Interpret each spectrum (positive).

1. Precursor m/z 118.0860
72.0808|1000 [C4H10N+] 118.0863|197 [precursor] 55.0543|184 [C4H7+].
Best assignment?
Composition C5H12NO2+; not identified further. Likely class: Carboxylic acids and derivatives. Eluted at 8.4 min. Energy setting: 50.

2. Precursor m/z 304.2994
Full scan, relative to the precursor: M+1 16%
91.0541|1000 [C7H7+] 304.2998|520 [precursor] 58.0650|327 [C3H8N+] 212.2375|240 [C14H30N+] 101.1109|61 182.9827|59 194.0100|56 66.0961|56 66.8974|53 51.0734|51.
What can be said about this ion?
[M]+ of C21H38N: Benzododecinium, CCCCCCCCCCCC[N+](C)(C)Cc1ccccc1, or an isomer much like it. Eluted at 8.5 min. Energy setting: 50.
Ranked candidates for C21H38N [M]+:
  Benzododecinium, CCCCCCCCCCCC[N+](C)(C)Cc1ccccc1 96%
  not listed 4%

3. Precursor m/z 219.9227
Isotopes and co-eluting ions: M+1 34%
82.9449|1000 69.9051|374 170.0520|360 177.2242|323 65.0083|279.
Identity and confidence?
Not annotated. Eluted at 8.5 min. Energy setting: 50.

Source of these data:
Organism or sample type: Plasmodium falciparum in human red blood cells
Mass spectrometer: Thermo Orbitrap Exploris 240
Sample: dose: 41 µM; strain: PfD7-GFP; health: infected; time: 12 h; material: red blood cells; chromatography: HILIC; Atlantis Premier BEH Z-HILIC (100 x 2.1mm, 1.7um)
Study: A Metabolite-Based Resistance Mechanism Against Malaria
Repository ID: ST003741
